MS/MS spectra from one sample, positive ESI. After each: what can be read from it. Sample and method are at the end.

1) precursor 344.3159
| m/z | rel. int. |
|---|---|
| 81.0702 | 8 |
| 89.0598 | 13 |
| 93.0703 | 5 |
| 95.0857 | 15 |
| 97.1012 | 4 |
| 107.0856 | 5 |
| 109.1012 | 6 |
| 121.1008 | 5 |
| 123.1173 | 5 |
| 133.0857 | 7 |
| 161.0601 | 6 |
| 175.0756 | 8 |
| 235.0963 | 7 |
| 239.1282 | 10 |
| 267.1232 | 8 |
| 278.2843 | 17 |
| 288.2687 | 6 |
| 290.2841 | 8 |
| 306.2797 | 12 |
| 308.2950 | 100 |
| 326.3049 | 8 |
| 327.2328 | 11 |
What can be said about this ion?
C20H42NO3+; most likely C20H41NO3 as [M+H]+. No structure assigned. Confidence 0.85. Observed at 9.6 min.
Annotated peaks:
  326.3049 = C20H40NO2+ (loss of H2O)
  308.2950 = C20H38NO+ (loss of 2 H2O)
  290.2841 = C20H36N+ (loss of 3 H2O)
  278.2843 = C19H36N+ (loss of CH6O3)
  123.1173 = C9H15+
  121.1008 = C9H13+
  109.1012 = C8H13+
  107.0856 = C8H11+
  97.1012 = C7H13+
  95.0857 = C7H11+
  93.0703 = C7H9+
  81.0702 = C6H9+

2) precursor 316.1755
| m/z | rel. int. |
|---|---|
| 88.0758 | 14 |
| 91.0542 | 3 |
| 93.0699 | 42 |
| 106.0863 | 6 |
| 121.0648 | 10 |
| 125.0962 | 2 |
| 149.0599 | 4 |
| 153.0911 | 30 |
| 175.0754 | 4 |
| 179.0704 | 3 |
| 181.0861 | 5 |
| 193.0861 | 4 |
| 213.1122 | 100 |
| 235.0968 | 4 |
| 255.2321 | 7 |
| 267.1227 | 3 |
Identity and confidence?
C15H26NO6+; most likely C15H22O6 as [M+NH4]+. No structure assigned. Confidence 0.99. Observed at 9.7 min.
Annotated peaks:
  213.1122 = C11H17O4+
  181.0861 = C10H13O3+
  153.0911 = C9H13O2+
  121.0648 = C8H9O+
  93.0699 = C7H9+

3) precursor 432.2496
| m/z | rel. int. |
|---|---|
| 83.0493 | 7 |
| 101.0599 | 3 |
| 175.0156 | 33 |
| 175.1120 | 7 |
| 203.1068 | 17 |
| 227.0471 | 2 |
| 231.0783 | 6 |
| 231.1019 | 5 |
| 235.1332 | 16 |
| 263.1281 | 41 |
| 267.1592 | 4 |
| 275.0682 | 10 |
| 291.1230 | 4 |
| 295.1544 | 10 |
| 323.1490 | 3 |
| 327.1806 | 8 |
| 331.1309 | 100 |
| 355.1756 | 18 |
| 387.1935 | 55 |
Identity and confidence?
Unassigned. Observed at 9.7 min.

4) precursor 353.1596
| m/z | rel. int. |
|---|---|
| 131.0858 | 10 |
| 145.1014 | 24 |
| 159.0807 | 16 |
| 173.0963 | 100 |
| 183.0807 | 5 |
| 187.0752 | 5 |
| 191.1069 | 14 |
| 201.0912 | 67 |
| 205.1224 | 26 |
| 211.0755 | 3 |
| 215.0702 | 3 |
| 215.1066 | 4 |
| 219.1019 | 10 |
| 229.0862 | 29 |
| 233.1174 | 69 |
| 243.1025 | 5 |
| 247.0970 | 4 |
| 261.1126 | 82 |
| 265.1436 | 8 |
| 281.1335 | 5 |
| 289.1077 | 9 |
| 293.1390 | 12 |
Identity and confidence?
C18H25O7+; most likely C18H24O7 as [M+H]+. No structure assigned. Confidence 0.91. Observed at 9.7 min.
Annotated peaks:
  293.1390 = C16H21O5+ (loss of C2H4O2)
  289.1077 = C16H17O5+ (loss of C2H8O2)
  265.1436 = C15H21O4+ (loss of C3H4O3)
  261.1126 = C15H17O4+ (loss of C3H8O3)
  247.0970 = C14H15O4+
  243.1025 = C15H15O3+
  233.1174 = C14H17O3+
  219.1019 = C13H15O3+
  215.1066 = C14H15O2+
  205.1224 = C13H17O2+
  201.0912 = C13H13O2+
  191.1069 = C12H15O2+
  187.0752 = C12H11O2+
  183.0807 = C13H11O+
  173.0963 = C12H13O+
  159.0807 = C11H11O+
  145.1014 = C11H13+
  131.0858 = C10H11+

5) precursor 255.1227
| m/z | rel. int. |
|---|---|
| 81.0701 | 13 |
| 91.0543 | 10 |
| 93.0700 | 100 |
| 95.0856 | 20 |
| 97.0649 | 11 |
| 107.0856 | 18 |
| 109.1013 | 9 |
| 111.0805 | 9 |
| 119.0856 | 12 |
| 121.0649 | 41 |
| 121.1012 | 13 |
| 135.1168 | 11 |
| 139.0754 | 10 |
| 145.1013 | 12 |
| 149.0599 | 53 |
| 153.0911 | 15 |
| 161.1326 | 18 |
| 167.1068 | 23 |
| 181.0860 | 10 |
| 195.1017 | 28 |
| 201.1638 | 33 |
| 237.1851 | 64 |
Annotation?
Composition C13H19O5+; not identified further. Confidence 0.97. Observed at 9.7 min.
Annotated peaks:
  195.1017 = C11H15O3+ (loss of C2H4O2)
  181.0860 = C10H13O3+ (loss of C3H6O2)
  167.1068 = C10H15O2+ (loss of C3H4O3)
  153.0911 = C9H13O2+
  149.0599 = C9H9O2+
  145.1013 = C11H13+
  139.0754 = C8H11O2+
  135.1168 = C10H15+
  121.1012 = C9H13+
  121.0649 = C8H9O+
  119.0856 = C9H11+
  111.0805 = C7H11O+
  109.1013 = C8H13+
  107.0856 = C8H11+
  97.0649 = C6H9O+
  95.0856 = C7H11+
  93.0700 = C7H9+
  91.0543 = C7H7+
  81.0701 = C6H9+

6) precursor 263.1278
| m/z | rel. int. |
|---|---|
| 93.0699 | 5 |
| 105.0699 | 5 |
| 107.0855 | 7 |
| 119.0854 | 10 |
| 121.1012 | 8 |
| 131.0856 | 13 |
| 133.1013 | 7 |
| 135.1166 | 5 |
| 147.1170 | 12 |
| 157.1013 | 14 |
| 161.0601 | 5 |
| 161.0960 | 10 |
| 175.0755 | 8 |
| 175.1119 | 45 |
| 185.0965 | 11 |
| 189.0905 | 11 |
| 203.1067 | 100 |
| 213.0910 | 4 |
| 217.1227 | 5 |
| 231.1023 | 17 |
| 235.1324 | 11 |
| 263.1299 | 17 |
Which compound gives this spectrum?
Composition C15H19O4+; not identified further. Confidence 1.00. Observed at 9.8 min.
Annotated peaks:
  263.1299 = C15H19O4+ precursor
  235.1324 = C14H19O3+ (loss of CO)
  231.1023 = C14H15O3+ (loss of CH4O)
  217.1227 = C14H17O2+ (loss of CH2O2)
  213.0910 = C14H13O2+ (loss of CH6O2)
  203.1067 = C13H15O2+ (loss of C2H4O2)
  189.0905 = C12H13O2+ (loss of C3H6O2)
  185.0965 = C13H13O+ (loss of C2H6O3)
  175.1119 = C12H15O+ (loss of C3H4O3)
  175.0755 = C11H11O2+ (loss of C4H8O2)
  161.0960 = C11H13O+
  161.0601 = C10H9O2+
  157.1013 = C12H13+
  147.1170 = C11H15+
  135.1166 = C10H15+
  133.1013 = C10H13+
  131.0856 = C10H11+
  121.1012 = C9H13+
  119.0854 = C9H11+
  107.0855 = C8H11+
  105.0699 = C8H9+
  93.0699 = C7H9+

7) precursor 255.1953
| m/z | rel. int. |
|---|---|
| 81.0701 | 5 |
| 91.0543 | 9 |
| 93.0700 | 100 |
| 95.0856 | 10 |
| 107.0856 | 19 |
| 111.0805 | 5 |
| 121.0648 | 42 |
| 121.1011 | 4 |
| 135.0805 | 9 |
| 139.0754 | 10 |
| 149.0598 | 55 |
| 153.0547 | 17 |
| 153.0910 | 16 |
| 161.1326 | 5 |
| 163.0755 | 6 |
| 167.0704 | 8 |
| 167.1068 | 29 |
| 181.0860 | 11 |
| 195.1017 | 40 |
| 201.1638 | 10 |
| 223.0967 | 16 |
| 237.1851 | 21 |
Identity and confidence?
Composition C15H27O3+; not identified further. Confidence 1.00. Observed at 9.8 min.
Annotated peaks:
  237.1851 = C15H25O2+ (loss of H2O)
  201.1638 = C15H21+ (loss of 3 H2O)
  167.1068 = C10H15O2+ (loss of C5H12O)
  161.1326 = C12H17+ (loss of C3H10O3)
  153.0910 = C9H13O2+
  139.0754 = C8H11O2+
  135.0805 = C9H11O+
  121.1011 = C9H13+
  121.0648 = C8H9O+
  111.0805 = C7H11O+
  107.0856 = C8H11+
  95.0856 = C7H11+
  93.0700 = C7H9+
  91.0543 = C7H7+
  81.0701 = C6H9+

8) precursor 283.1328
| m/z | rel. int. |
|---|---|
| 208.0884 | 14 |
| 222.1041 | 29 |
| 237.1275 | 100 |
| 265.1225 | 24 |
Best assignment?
C18H19O3+; most likely C18H18O3 as [M+H]+. No structure assigned. Confidence 0.76. Observed at 9.8 min.
Annotated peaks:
  265.1225 = C18H17O2+ (loss of H2O)
  237.1275 = C17H17O+ (loss of CH2O2)
  222.1041 = C16H14O+•
  208.0884 = C15H12O+•

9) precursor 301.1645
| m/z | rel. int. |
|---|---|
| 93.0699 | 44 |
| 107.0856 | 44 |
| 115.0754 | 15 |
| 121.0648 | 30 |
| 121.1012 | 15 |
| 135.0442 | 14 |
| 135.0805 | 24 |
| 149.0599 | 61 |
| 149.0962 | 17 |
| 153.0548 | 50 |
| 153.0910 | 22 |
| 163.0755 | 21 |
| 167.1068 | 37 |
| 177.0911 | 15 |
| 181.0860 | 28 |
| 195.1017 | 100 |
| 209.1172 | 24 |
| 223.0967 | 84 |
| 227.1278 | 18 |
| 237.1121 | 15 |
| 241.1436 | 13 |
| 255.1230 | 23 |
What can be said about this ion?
C15H25O6+; most likely C15H24O6 as [M+H]+. No structure assigned. Confidence 0.94. Observed at 9.8 min.
Annotated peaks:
  255.1230 = C13H19O5+ (loss of C2H6O)
  241.1436 = C13H21O4+ (loss of C2H4O2)
  237.1121 = C13H17O4+ (loss of C2H8O2)
  227.1278 = C12H19O4+ (loss of C3H6O2)
  223.0967 = C12H15O4+ (loss of C3H10O2)
  209.1172 = C12H17O3+ (loss of C3H8O3)
  195.1017 = C11H15O3+
  181.0860 = C10H13O3+
  167.1068 = C10H15O2+
  163.0755 = C10H11O2+
  153.0910 = C9H13O2+
  153.0548 = C8H9O3+
  149.0962 = C10H13O+
  149.0599 = C9H9O2+
  135.0805 = C9H11O+
  135.0442 = C8H7O2+
  121.1012 = C9H13+
  121.0648 = C8H9O+
  115.0754 = C6H11O2+
  107.0856 = C8H11+
  93.0699 = C7H9+

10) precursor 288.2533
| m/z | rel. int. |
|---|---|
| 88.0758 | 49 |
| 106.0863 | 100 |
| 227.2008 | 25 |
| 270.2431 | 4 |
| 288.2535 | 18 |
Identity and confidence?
[M+H]+ of C16H33NO3: Lauryl diethanolamide, CCCCCCCCCCCC(=O)N(CCO)CCO, or an isomer much like it. Confidence 0.99. Observed at 9.8 min.
Chance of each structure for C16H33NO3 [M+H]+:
  Lauryl diethanolamide, CCCCCCCCCCCC(=O)N(CCO)CCO, p=0.10
  other, p=0.90
Annotated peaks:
  288.2535 = C16H34NO3+ precursor
  227.2008 = C14H27O2+ (loss of C2H7NO)
  106.0863 = C4H12NO2+
  88.0758 = C4H10NO+

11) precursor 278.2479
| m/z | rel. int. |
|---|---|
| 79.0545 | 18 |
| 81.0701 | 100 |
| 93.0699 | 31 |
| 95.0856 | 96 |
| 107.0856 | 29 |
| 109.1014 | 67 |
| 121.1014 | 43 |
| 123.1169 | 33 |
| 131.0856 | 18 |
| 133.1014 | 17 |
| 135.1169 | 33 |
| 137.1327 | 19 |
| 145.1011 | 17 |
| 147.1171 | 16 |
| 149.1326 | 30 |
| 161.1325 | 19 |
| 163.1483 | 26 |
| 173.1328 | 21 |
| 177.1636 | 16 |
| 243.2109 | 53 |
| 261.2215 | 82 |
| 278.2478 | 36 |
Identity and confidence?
Composition C18H32NO+; not identified further. Confidence 0.96. Observed at 9.8 min.
Annotated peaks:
  278.2478 = C18H32NO+ precursor
  261.2215 = C18H29O+ (loss of NH3)
  243.2109 = C18H27+ (loss of H2O + NH3)
  177.1636 = C13H21+
  163.1483 = C12H19+
  161.1325 = C12H17+
  149.1326 = C11H17+
  147.1171 = C11H15+
  145.1011 = C11H13+
  137.1327 = C10H17+
  135.1169 = C10H15+
  133.1014 = C10H13+
  131.0856 = C10H11+
  123.1169 = C9H15+
  121.1014 = C9H13+
  109.1014 = C8H13+
  107.0856 = C8H11+
  95.0856 = C7H11+
  93.0699 = C7H9+
  81.0701 = C6H9+
  79.0545 = C6H7+

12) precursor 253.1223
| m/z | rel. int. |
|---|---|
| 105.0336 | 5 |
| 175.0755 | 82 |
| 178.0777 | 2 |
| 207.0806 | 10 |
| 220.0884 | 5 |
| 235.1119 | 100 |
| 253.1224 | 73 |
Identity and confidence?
C17H17O2+; most likely C17H16O2 as [M+H]+. No structure assigned. Confidence 0.99. Observed at 9.9 min.
Annotated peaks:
  253.1224 = C17H17O2+ precursor
  235.1119 = C17H15O+ (loss of H2O)
  207.0806 = C15H11O+ (loss of C2H6O)
  175.0755 = C11H11O2+ (loss of C6H6)
  105.0336 = C7H5O+

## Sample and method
Source given for the study: environmental samples
Acquired on: Q Exactive
Study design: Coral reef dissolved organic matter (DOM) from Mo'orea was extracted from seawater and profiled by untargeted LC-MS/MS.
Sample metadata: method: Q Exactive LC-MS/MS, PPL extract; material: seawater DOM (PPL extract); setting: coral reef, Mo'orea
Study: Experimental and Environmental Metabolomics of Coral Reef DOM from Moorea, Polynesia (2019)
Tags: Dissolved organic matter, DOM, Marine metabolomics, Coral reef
